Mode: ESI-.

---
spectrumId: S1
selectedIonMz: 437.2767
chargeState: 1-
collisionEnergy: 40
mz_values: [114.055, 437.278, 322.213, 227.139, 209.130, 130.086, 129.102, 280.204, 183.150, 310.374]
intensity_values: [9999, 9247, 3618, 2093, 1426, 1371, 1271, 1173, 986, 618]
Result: No annotation. Observed at 4.4 min.

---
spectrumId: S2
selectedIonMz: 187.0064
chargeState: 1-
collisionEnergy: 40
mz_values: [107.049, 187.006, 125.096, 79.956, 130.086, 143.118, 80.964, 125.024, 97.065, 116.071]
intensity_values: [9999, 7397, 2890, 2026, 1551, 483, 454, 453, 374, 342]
assignment: ["C7H7O- loss of SO3", "C7H7O4S- (precursor)", null, null, null, null, "HO3S- loss of C7H6O", "C6H5O3- loss of CH2OS", null, null]
Result: Ion C7H7O4S-, likely [M-H]- of C7H8O4S; structure open. Class: Organic sulfuric acids and derivatives. Observed at 4.4 min.
Candidates for C7H8O4S [M-H]-, with the chance of each: o-cresol sulfate, Cc1ccccc1OS(=O)(=O)O (0.10) | p-Cresol sulfate, Cc1ccc(OS(=O)(=O)O)cc1 (0.09) | (3-methylphenyl) hydrogen sulfate, Cc1cccc(OS(=O)(=O)O)c1 (0.04) | something else (0.77)

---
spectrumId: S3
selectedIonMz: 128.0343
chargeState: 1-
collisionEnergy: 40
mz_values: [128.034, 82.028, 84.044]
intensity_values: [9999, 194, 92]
assignment: ["C5H6NO3- (precursor)", "C4H4NO- loss of CH2O2", "C4H6NO- loss of CO2"]
Result: Composition C5H6NO3-; not identified further. Class: Carboxylic acids and derivatives. Possibly formed in the source. Observed at 4.4 min.

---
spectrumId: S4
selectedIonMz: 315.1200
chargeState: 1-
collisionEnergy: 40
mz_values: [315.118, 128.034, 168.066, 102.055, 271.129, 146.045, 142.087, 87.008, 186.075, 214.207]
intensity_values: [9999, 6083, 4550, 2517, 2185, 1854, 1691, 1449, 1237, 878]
assignment: ["C13H19N2O7- (precursor)", "C5H6NO3- loss of C8H13NO4", "C8H10NO3- loss of C5H9NO4", "C4H8NO2-", "C12H19N2O5- loss of CO2", "C5H8NO4- loss of C8H11NO3", "C7H12NO2- loss of C6H7NO5", "C3H3O3-", "C8H12NO4- loss of C5H7NO3", null]
Result: Composition C13H19N2O7-; not identified further. Class: Carboxylic acids and derivatives. Observed at 4.4 min.

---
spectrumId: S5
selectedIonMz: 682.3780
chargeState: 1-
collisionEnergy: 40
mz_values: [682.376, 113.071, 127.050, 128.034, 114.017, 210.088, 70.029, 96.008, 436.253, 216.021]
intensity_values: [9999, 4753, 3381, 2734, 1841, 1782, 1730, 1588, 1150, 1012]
assignment: ["C31H52N7O10- (precursor)", "C5H9N2O-", "C5H7N2O2-", "C5H6NO3-", null, null, "C3H4NO-", "C4H2NO2-", null, null]
Result: Ion C31H52N7O10-, likely [M-H]- of C31H53N7O10; structure open. Observed at 4.4 min.

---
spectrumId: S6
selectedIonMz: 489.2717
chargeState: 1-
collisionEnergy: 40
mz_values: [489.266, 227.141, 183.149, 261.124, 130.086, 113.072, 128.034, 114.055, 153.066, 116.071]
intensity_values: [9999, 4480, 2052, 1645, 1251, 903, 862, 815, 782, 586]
assignment: ["C25H37N4O6- (precursor)", null, "C10H19N2O-", "C14H17N2O3-", "C6H12NO2-", "C5H9N2O-", "C5H6NO3-", "C5H8NO2-", "C7H9N2O2-", "C5H10NO2-"]
Result: Composition C25H37N4O6-; not identified further. Observed at 4.4 min.

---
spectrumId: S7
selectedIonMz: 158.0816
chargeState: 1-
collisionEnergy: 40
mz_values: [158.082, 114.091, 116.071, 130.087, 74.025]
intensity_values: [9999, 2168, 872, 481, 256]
assignment: ["C7H12NO3- (precursor)", "C6H12NO- loss of CO2", "C5H10NO2- loss of C2H2O", "C6H12NO2- loss of CO", "C2H4NO2- loss of C5H8O"]
Result: Composition C7H12NO3-; not identified further. Class: Carboxylic acids and derivatives. Observed at 4.4 min.

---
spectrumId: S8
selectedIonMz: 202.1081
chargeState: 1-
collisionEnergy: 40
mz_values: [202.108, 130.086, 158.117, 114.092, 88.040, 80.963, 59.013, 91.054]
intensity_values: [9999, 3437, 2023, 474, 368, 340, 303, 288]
assignment: ["C9H16NO4- (precursor)", "C6H12NO2- loss of C3H4O2", "C8H16NO2- loss of CO2", "C6H12NO- loss of C3H4O3", "C3H6NO2- loss of C6H10O2", null, "C2H3O2- loss of C7H13NO2", "C7H7- loss of C2H9NO4"]
Result: Composition C9H16NO4-; not identified further. Class: Carboxylic acids and derivatives. Observed at 4.4 min.

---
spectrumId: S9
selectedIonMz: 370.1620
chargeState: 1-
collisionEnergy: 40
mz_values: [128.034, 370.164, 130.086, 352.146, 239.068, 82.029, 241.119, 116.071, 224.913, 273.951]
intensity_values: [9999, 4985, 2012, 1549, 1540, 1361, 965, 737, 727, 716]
assignment: ["C5H6NO3-", null, "C6H12NO2-", "C16H22N3O6- loss of H2O", null, "C4H4NO-", "C11H17N2O4- loss of C5H7NO3", "C5H10NO2-", null, null]
Result: Composition C16H24N3O7-; not identified further. Observed at 4.4 min.

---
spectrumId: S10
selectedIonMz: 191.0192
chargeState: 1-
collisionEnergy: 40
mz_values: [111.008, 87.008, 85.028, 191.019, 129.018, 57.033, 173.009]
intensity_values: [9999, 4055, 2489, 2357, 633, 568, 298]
assignment: ["C5H3O3- loss of CH4O4", "C3H3O3- loss of C3H4O4", "C4H5O2- loss of C2H2O5", "C6H7O7- (precursor)", "C5H5O4- loss of CH2O3", "C3H5O- loss of C3H2O6", "C6H5O6- loss of H2O"]
Result: [M-H]- of Citric acid (C6H8O7); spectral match. C(C(=O)O)C(O)(CC(=O)O)C(=O)O Regioisomers cannot be ruled out by MS2. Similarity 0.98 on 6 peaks. Observed at 4.4 min.

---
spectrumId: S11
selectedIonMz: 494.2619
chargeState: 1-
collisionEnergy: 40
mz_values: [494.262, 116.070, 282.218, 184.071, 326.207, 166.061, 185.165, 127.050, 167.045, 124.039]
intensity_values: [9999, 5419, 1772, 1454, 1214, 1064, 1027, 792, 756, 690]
assignment: ["C23H36N5O7- (precursor)", "C5H10NO2-", null, "C7H10N3O3-", "C16H28N3O4- loss of C7H8N2O3", "C7H8N3O2-", "C10H21N2O-", "C5H7N2O2-", "C7H7N2O3-", "C6H6NO2-"]
Result: Ion C23H36N5O7-, likely [M-H]- of C23H37N5O7; structure open. Class: Polypeptides. Observed at 4.4 min.

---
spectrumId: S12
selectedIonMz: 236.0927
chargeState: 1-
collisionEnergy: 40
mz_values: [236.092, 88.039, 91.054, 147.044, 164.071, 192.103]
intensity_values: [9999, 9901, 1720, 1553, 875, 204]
assignment: ["C12H14NO4- (precursor)", "C3H6NO2- loss of C9H8O2", "C7H7- loss of C5H7NO4", "C9H7O2- loss of C3H7NO2", "C9H10NO2- loss of C3H4O2", "C11H14NO2- loss of CO2"]
Result: Level 2: N-lactoyl-phenylalanine | C12H15NO4 | [M-H]- | CC(O)C(=O)NC(Cc1ccccc1)C(=O)O. Belongs to Organic acids and derivatives / Carboxylic acids and derivatives. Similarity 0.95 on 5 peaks. Observed at 4.4 min.

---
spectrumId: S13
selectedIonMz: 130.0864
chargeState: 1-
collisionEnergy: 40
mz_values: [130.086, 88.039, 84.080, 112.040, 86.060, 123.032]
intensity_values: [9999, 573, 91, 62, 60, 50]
assignment: ["C6H12NO2- (precursor)", "C3H6NO2- loss of C3H6", "C5H10N- loss of CH2O2", null, "C4H8NO- loss of C2H4O", null]
Result: Composition C6H12NO2-; not identified further. Observed at 4.4 min.

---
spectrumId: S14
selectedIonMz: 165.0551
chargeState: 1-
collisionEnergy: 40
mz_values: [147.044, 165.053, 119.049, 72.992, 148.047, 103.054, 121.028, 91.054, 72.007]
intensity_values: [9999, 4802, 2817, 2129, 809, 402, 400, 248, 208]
assignment: ["C9H7O2- loss of H2O", "C9H9O3- (precursor)", "C8H7O- loss of CH2O2", "C2HO3- loss of C7H8", null, "C8H7- loss of CH2O3", null, "C7H7- loss of C2H2O3", null]
Result: Neutral formula C9H10O3 ([M-H]-); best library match 3-phenyllactic acid, SMILES O=C(O)C(O)Cc1ccccc1. The spectrum does not separate it from Tropic acid (O=C(O)C(CO)c1ccccc1). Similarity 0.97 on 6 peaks. Observed at 4.4 min.

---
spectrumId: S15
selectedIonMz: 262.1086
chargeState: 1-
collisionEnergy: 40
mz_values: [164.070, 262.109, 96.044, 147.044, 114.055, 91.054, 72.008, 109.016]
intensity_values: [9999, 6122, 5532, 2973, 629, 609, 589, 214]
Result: No confident match or formula. Observed at 4.4 min.

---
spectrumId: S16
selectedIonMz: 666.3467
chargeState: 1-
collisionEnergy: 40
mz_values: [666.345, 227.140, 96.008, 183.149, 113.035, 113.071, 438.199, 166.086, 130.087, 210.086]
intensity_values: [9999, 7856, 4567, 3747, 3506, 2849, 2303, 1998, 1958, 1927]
assignment: ["C30H48N7O10- (precursor)", "C11H19N2O3-", "C4H2NO2-", "C10H19N2O-", "C4H5N2O2-", "C5H9N2O-", "C19H28N5O7-", "C9H12NO2-", "C6H12NO2-", "C9H12N3O3-"]
Result: Composition C30H48N7O10-; not identified further. Observed at 4.4 min.

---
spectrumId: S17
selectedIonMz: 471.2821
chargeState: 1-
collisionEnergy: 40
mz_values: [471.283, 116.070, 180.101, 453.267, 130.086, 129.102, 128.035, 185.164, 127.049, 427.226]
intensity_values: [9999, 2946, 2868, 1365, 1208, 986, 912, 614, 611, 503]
assignment: ["C22H39N4O7- (precursor)", "C5H10NO2-", "C10H14NO2-", "C22H37N4O6- loss of H2O", "C6H12NO2-", "C6H13N2O-", "C5H6NO3-", "C10H21N2O-", "C5H7N2O2-", null]
Result: Composition C22H39N4O7-; not identified further. Observed at 4.5 min.

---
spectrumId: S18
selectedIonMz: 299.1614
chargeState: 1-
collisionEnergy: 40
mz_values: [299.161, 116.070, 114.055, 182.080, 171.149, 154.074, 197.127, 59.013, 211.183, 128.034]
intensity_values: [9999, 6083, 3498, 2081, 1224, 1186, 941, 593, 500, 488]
assignment: ["C14H23N2O5- (precursor)", "C5H10NO2- loss of C9H13NO3", "C5H8NO2- loss of C9H15NO3", "C9H12NO3- loss of C5H11NO2", "C9H19N2O- loss of C5H4O4", null, "C10H17N2O2- loss of C4H6O3", "C2H3O2-", null, "C5H6NO3- loss of C9H17NO2"]
Result: Ion C14H23N2O5-, likely [M-H]- of C14H24N2O5; structure open. Observed at 4.5 min.
Candidates for C14H24N2O5 [M-H]-, with the chance of each: CCC(=O)C(=O)NC(C(=O)NC(C(=O)O)C(C)C)C(C)C (in silico) (0.11) | CC(=O)CC(=O)NC(C(=O)NC(C(=O)O)C(C)C)C(C)C (0.03) | something else (0.86)

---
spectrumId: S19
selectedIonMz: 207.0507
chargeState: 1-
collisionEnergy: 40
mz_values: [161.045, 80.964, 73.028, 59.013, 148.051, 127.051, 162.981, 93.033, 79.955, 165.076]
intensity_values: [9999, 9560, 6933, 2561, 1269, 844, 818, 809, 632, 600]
assignment: ["C6H9O5- loss of CH2O2", null, "C3H5O2- loss of C4H6O5", "C2H3O2- loss of C5H8O5", null, null, null, "C6H5O- loss of CH6O6", null, null]
Result: Composition C7H11O7-; not identified further. Observed at 4.5 min.

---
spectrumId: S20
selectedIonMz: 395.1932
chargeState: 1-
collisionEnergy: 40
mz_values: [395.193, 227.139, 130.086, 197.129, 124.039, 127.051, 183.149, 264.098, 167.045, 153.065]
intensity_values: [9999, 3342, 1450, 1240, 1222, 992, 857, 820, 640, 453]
assignment: ["C18H27N4O6- (precursor)", "C11H19N2O3- loss of C7H8N2O3", "C6H12NO2-", "C10H17N2O2- loss of C8H10N2O4", "C6H6NO2-", "C5H7N2O2-", "C10H19N2O-", null, "C7H7N2O3-", "C7H9N2O2-"]
Result: Ion C18H27N4O6-, likely [M-H]- of C18H28N4O6; structure open. Observed at 4.5 min.
Candidates for C18H28N4O6 [M-H]-, with the chance of each: CCC(C)C(NC(=O)C1CCCN1C(=O)CNC(=O)C1CCC(=O)N1)C(=O)O (in silico) (0.09) | CC(C)CC(NC(=O)C1CCCN1C(=O)CNC(=O)C1CCC(=O)N1)C(=O)O (in silico) (0.07) | something else (0.84)

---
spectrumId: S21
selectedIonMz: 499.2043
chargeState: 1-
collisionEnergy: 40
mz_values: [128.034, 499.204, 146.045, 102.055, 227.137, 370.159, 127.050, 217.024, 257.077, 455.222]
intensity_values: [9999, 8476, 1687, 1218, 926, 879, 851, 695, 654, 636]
assignment: ["C5H6NO3-", "C21H31N4O10- (precursor)", "C5H8NO4-", "C4H8NO2-", "C11H19N2O3-", "C16H24N3O7- loss of C5H7NO3", "C5H7N2O2-", null, "C10H13N2O6-", null]
Result: Composition C21H31N4O10-; not identified further. Observed at 4.5 min.

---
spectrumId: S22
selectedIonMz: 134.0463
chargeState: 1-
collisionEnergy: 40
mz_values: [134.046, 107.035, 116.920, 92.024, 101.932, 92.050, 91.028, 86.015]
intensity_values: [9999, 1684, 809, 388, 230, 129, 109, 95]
assignment: ["C5H4N5- (precursor)", "C4H3N4- loss of HCN", null, "C4H2N3- loss of CH2N2", null, null, null, null]
Result: Composition C5H4N5-; not identified further. Class: Imidazopyrimidines. Observed at 4.5 min.

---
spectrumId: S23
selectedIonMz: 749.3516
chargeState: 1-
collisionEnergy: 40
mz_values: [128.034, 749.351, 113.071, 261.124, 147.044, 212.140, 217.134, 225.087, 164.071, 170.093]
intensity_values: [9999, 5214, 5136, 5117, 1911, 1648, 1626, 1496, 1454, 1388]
assignment: ["C5H6NO3-", "C38H49N6O10- (precursor)", "C5H9N2O-", null, "C9H7O2-", "C10H18N3O2-", "C13H17N2O-", null, "C9H10NO2-", "C7H12N3O2-"]
Result: Ion C38H49N6O10-, likely [M-H]- of C38H50N6O10; structure open. Class: Carboxylic acids and derivatives. Observed at 4.5 min.
Candidates for C38H50N6O10 [M-H]-, with the chance of each: CC(C)C(NC(=O)C1CCCN1C(=O)C(N)Cc1ccc(O)cc1)C(=O)NC(CCC(=O)O)C(=O)N1CCCC1C(=O)NC(Cc1ccccc1)C(=O)O (0.44) | CC(C)C(NC(=O)C(N)Cc1ccc(O)cc1)C(=O)N1CCCC1C(=O)NC(CCC(=O)O)C(=O)N1CCCC1C(=O)NC(Cc1ccccc1)C(=O)O (0.13) | something else (0.43)

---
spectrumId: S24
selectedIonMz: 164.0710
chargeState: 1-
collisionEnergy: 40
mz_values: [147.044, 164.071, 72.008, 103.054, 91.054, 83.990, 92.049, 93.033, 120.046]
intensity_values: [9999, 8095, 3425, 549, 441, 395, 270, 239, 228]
assignment: ["C9H7O2- loss of NH3", "C9H10NO2- (precursor)", "C2H2NO2- loss of C7H8", "C8H7- loss of CH3NO2", "C7H7- loss of C2H3NO2", null, null, null, null]
Result: Composition C9H10NO2-; not identified further. Observed at 4.5 min.

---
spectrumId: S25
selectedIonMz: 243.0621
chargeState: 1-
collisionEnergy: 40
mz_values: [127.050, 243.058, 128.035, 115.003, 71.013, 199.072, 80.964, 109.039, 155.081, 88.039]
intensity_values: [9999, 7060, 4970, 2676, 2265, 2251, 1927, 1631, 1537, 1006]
assignment: ["C5H7N2O2- loss of C4H4O4", "C9H11N2O6- (precursor)", "C5H6NO3- loss of C4H5NO3", "C4H3O4- loss of C5H8N2O2", "C3H3O2- loss of C6H8N2O4", "C8H11N2O4- loss of CO2", null, "C5H5N2O- loss of C4H6O5", "C7H11N2O2- loss of C2O4", "C3H6NO2- loss of C6H5NO4"]
Result: Composition C9H11N2O6-; not identified further. Observed at 4.5 min.

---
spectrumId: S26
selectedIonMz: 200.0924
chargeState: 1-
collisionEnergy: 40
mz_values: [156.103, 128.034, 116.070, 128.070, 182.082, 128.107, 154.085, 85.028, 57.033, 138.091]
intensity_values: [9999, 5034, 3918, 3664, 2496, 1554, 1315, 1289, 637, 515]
assignment: ["C8H14NO2- loss of CO2", "C5H6NO3- loss of C4H8O", "C5H10NO2- loss of C4H4O2", "C6H10NO2- loss of C3H4O2", null, "C7H14NO- loss of C2O3", "C8H12NO2- loss of CH2O2", "C4H5O2- loss of C5H9NO2", "C3H5O- loss of C6H9NO3", "C8H12NO- loss of CH2O3"]
Result: Composition C9H14NO4-; not identified further. Class: Carboxylic acids and derivatives. Observed at 4.5 min.

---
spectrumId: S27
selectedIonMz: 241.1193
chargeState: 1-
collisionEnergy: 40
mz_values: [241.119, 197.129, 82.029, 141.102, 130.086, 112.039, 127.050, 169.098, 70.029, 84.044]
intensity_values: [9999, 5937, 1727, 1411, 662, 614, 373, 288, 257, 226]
assignment: ["C11H17N2O4- (precursor)", "C10H17N2O2- loss of CO2", "C4H4NO- loss of C7H13NO3", "C7H13N2O- loss of C4H4O3", "C6H12NO2- loss of C5H5NO2", "C5H6NO2- loss of C6H11NO2", "C5H7N2O2- loss of C6H10O2", "C8H13N2O2- loss of C3H4O2", "C3H4NO- loss of C8H13NO3", null]
Result: Composition C11H17N2O4-; not identified further. Class: Carboxylic acids and derivatives. Possibly formed in the source. Observed at 4.5 min.

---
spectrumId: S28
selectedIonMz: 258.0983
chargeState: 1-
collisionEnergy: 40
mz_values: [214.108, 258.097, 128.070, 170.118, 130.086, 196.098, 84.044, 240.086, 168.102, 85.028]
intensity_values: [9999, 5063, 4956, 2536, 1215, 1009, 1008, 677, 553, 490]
assignment: ["C10H16NO4- loss of CO2", "C11H16NO6- (precursor)", "C6H10NO2- loss of C5H6O4", "C9H16NO2- loss of C2O4", "C6H12NO2- loss of C5H4O4", null, "C4H6NO- loss of C7H10O5", "C11H14NO5- loss of H2O", "C9H14NO2- loss of C2H2O4", "C4H5O2- loss of C7H11NO4"]
Result: Tentative composition C11H16NO6-. Observed at 4.5 min.
Candidates for C11H17NO6 [M-H]-, with the chance of each: 2-(oxane-2-carbonylamino)pentanedioic acid, O=C(O)CCC(NC(=O)C1CCCCO1)C(=O)O (0.05) | O=C(O)CCC(C(=O)O)N1CCCCC1C(=O)O (in silico) (0.04) | 2-[(2-methyloxolane-2-carbonyl)amino]pentanedioic acid, CC1(C(=O)NC(CCC(=O)O)C(=O)O)CCCO1 (0.04) | something else (0.87)

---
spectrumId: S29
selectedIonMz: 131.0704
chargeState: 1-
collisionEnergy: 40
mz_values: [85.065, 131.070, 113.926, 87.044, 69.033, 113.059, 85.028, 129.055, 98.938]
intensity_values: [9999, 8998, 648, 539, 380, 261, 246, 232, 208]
assignment: ["C5H9O- loss of CH2O2", "C6H11O3- (precursor)", null, "C4H7O2- loss of C2H4O", null, null, null, null, null]
Result: Composition C6H11O3-; not identified further. Class: Fatty Acyls. Observed at 4.5 min.

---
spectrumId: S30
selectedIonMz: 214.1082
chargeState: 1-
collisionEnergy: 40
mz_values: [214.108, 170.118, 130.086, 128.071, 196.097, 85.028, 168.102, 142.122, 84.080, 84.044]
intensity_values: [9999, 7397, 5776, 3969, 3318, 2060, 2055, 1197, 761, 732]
assignment: ["C10H16NO4- (precursor)", "C9H16NO2- loss of CO2", "C6H12NO2- loss of C4H4O2", "C6H10NO2- loss of C4H6O2", "C10H14NO3- loss of H2O", "C4H5O2- loss of C6H11NO2", "C9H14NO2- loss of CH2O2", "C8H16NO- loss of C2O3", "C5H10N- loss of C5H6O4", "C4H6NO- loss of C6H10O3"]
Result: Composition C10H16NO4-; not identified further. Class: Carboxylic acids and derivatives. Possibly an in-source product of S28. Observed at 4.5 min.

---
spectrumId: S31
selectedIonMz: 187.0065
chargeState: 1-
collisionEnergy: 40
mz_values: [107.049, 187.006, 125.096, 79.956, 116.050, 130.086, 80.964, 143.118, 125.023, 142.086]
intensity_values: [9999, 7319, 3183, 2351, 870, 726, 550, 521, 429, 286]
assignment: ["C7H7O- loss of SO3", "C7H7O4S- (precursor)", null, null, null, null, "HO3S- loss of C7H6O", null, "C6H5O3- loss of CH2OS", null]
Result: Ion C7H7O4S-, likely [M-H]- of C7H8O4S; structure open. Class: Organic sulfuric acids and derivatives. Observed at 4.5 min.
Candidates for C7H8O4S [M-H]-, with the chance of each: o-cresol sulfate, Cc1ccccc1OS(=O)(=O)O (0.10) | p-Cresol sulfate, Cc1ccc(OS(=O)(=O)O)cc1 (0.09) | (3-methylphenyl) hydrogen sulfate, Cc1cccc(OS(=O)(=O)O)c1 (0.04) | something else (0.77)

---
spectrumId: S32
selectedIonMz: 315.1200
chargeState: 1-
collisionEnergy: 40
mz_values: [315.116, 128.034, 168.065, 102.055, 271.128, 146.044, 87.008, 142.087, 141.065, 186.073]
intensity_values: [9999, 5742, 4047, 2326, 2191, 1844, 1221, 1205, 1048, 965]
assignment: ["C13H19N2O7- (precursor)", "C5H6NO3- loss of C8H13NO4", "C8H10NO3- loss of C5H9NO4", "C4H8NO2-", "C12H19N2O5- loss of CO2", "C5H8NO4- loss of C8H11NO3", "C3H3O3-", "C7H12NO2- loss of C6H7NO5", "C6H9N2O2- loss of C7H10O5", null]
Result: Composition C13H19N2O7-; not identified further. Class: Carboxylic acids and derivatives. Observed at 4.5 min.

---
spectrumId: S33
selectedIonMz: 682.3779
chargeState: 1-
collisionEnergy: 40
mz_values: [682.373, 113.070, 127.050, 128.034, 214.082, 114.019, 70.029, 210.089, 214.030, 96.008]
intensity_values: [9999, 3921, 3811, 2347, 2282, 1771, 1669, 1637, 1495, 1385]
assignment: ["C31H52N7O10- (precursor)", "C5H9N2O-", "C5H7N2O2-", "C5H6NO3-", null, "C4H4NO3-", "C3H4NO-", null, null, "C4H2NO2-"]
Result: Ion C31H52N7O10-, likely [M-H]- of C31H53N7O10; structure open. Observed at 4.5 min.

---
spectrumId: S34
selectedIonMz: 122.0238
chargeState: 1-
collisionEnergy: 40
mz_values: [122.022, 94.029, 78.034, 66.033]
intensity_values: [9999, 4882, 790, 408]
assignment: ["C6H4NO2- (precursor)", "C5H4NO- loss of CO", "C5H4N- loss of CO2", "C4H4N- loss of C2O2"]
Result: Ion C6H4NO2-, likely [M-H]- of C6H5NO2; structure open. Observed at 4.5 min.
Candidates for C6H5NO2 [M-H]-, with the chance of each: Isonicotinic acid, O=C(O)c1ccncc1 (0.24) | nicotinic acid, O=C(O)c1cccnc1 (0.10) | 1,4-dihydrofuro[3,4-b]pyrrol-6-one, O=C1OCc2cc[nH]c21 (0.10) | 2-hydroxy-4-iminocyclohexa-2,5-dien-1-one, N=C1C=CC(=O)C(O)=C1 (0.06) | 1H-pyrrole-2,5-dicarbaldehyde, O=Cc1ccc(C=O)[nH]1 (0.05) | something else (0.45)

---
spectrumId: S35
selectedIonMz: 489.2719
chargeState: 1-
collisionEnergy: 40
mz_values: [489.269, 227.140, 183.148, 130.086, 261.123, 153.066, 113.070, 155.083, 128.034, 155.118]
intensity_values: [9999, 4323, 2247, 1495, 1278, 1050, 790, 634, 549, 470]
assignment: ["C25H37N4O6- (precursor)", "C11H19N2O3-", "C10H19N2O-", "C6H12NO2-", "C14H17N2O3-", "C7H9N2O2-", "C5H9N2O-", null, "C5H6NO3-", "C8H15N2O-"]
Result: Composition C25H37N4O6-; not identified further. Observed at 4.5 min.

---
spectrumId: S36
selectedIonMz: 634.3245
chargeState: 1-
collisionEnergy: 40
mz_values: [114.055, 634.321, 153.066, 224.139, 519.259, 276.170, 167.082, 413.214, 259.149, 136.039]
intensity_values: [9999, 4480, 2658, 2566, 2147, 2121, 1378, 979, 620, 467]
assignment: ["C5H8NO2-", "C34H44N5O7- (precursor)", "C7H9N2O2-", "C11H18N3O2-", null, "C15H22N3O2-", "C8H11N2O2-", "C22H29N4O4-", "C20H19-", "C7H6NO2-"]
Result: Ion C34H44N5O7-, likely [M-H]- of C34H45N5O7; structure open. Observed at 4.5 min.

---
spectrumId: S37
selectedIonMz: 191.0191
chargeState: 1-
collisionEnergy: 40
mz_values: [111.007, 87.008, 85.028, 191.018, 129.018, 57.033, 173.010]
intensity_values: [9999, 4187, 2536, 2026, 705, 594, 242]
assignment: ["C5H3O3- loss of CH4O4", "C3H3O3- loss of C3H4O4", "C4H5O2- loss of C2H2O5", "C6H7O7- (precursor)", "C5H5O4- loss of CH2O3", "C3H5O- loss of C3H2O6", null]
Result: Neutral formula C6H8O7 ([M-H]-); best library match Citric acid, SMILES C(C(=O)O)C(O)(CC(=O)O)C(=O)O. Class: Organic acids and derivatives > Carboxylic acids and derivatives. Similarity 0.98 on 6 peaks. Observed at 4.5 min.

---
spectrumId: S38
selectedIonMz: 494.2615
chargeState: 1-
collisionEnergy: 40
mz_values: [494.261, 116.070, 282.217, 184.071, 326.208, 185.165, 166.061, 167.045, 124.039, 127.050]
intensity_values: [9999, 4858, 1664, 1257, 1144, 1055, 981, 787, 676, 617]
assignment: ["C23H36N5O7- (precursor)", "C5H10NO2-", "C15H28N3O2-", "C7H10N3O3-", null, "C10H21N2O-", "C7H8N3O2-", "C7H7N2O3-", "C6H6NO2-", "C5H7N2O2-"]
Result: Ion C23H36N5O7-, likely [M-H]- of C23H37N5O7; structure open. Observed at 4.5 min.
